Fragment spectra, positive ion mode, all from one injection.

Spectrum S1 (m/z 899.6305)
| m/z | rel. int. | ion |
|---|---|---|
| 414.2992 | 100 | C26H40NO3+ |
| 432.3094 | 67 | C26H42NO4+ |
| 415.3012 | 35 |  |
| 433.3102 | 17 |  |
| 450.3220 | 12 | C26H44NO5+ |
| 434.3209 | 6 |  |
| 339.2643 | 5 | C19H35N2O3+ |
| 238.1472 | 5 |  |
| 451.3183 | 5 |  |
| 322.2552 | 4 |  |
| 416.3070 | 4 |  |
Result: Composition C52H87N2O10+; not identified further. Class: Steroids and steroid derivatives. Retention 5.5 min.

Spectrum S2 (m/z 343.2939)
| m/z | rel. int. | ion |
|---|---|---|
| 240.2310 | 100 | C15H30NO+ (loss of C4H9NO2) |
| 241.2331 | 10 |  |
| 183.1716 | 10 |  |
| 95.0862 | 5 | C7H11+ |
| 109.1018 | 5 | C8H13+ |
Result: Composition C19H39N2O3+; not identified further. Class: Carboxylic acids and derivatives. Retention 5.4 min.

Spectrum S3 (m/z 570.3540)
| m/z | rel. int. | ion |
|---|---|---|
| 184.0717 | 100 | C9H12O4+• |
| 313.2725 | 29 | C19H37O3+ |
| 81.0688 | 16 | C6H9+ |
| 207.9971 | 12 |  |
| 104.1070 | 11 | C5H14NO+ |
| 211.9682 | 11 |  |
| 98.9804 | 10 |  |
| 226.0076 | 10 |  |
| 239.2373 | 10 | C16H31O+ |
| 419.1872 | 9 |  |
| 213.1507 | 9 |  |
| 124.9963 | 9 |  |
| 62.0027 | 8 | C4N+ |
| 568.3365 | 8 |  |
Result: LPC 22:5, C30H52NO7P, [M+H]+; lysophosphatidylcholine by its class-specific fragments. Retention 6.6 min.

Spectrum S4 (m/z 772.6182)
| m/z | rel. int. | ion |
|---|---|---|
| 184.0718 | 100 | C9H12O4+• |
| 158.9669 | 14 |  |
| 294.9383 | 8 |  |
| 86.0962 | 7 | C5H12N+ |
| 125.0039 | 7 |  |
| 586.5032 | 7 |  |
| 769.5629 | 7 |  |
| 226.9527 | 7 |  |
| 147.9834 | 7 |  |
| 306.8936 | 7 |  |
| 770.5936 | 7 |  |
| 709.5027 | 7 |  |
| 90.9787 | 6 |  |
| 431.9158 | 6 |  |
Result: Lipid: PC O-36:2 (C44H86NO7P, [M+H]+). Retention 13.3 min.

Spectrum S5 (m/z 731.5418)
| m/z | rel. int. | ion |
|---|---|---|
| 377.2650 | 100 | C21H38NaO4+ |
| 378.2690 | 22 |  |
| 184.0727 | 12 | C9H12O4+• |
Result: Composition C42H76NaO8+; not identified further. Retention 7.9 min.

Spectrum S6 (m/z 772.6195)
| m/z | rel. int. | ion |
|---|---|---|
| 184.0733 | 100 | C5H15NO4P+ |
| 415.2278 | 16 |  |
| 185.0726 | 11 |  |
| 770.5838 | 9 |  |
| 467.6616 | 7 |  |
| 282.9734 | 7 |  |
| 121.1052 | 6 |  |
| 423.2431 | 6 |  |
| 633.3990 | 6 |  |
| 416.2066 | 6 |  |
| 383.1425 | 6 |  |
| 162.0460 | 5 |  |
| 264.2719 | 5 |  |
| 453.7986 | 5 |  |
Result: Level 3: PC O-36:2 | C44H86NO7P | [M+H]+. Retention 7.9 min.

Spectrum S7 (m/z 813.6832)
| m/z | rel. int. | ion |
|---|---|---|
| 184.0733 | 100 | C5H15NO4P+ |
| 207.9987 | 16 |  |
| 185.0767 | 15 |  |
| 534.4167 | 11 |  |
| 453.1893 | 11 |  |
| 96.9265 | 11 |  |
| 491.4075 | 10 |  |
| 331.0506 | 10 |  |
| 555.1191 | 10 |  |
| 591.2094 | 10 |  |
| 352.2909 | 9 |  |
| 125.0020 | 9 |  |
| 756.5611 | 9 |  |
| 265.2555 | 9 |  |
Result: Level 3: SM 42:2;O2 | C47H93N2O6P | [M+H]+. Retention 8.0 min.

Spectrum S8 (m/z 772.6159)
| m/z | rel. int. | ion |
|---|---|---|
| 184.0732 | 100 | C5H15NO4P+ |
| 185.1017 | 19 |  |
| 124.9995 | 16 | C2H6O4P+ |
| 416.2942 | 15 |  |
| 180.0919 | 15 |  |
| 391.9985 | 14 |  |
| 582.6548 | 14 |  |
| 185.0758 | 13 |  |
| 563.6375 | 13 |  |
| 236.8945 | 13 |  |
| 715.4035 | 13 |  |
| 193.2134 | 12 |  |
| 756.5706 | 12 |  |
| 313.2787 | 11 |  |
Result: Lipid: PC O-36:2 (C44H86NO7P, [M+H]+). Retention 13.3 min.

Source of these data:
Sample origin: Homo sapiens
Instrument: maXis
Sample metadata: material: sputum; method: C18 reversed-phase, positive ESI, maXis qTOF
Study: Cross Sectional CF Sputum Samples
MassIVE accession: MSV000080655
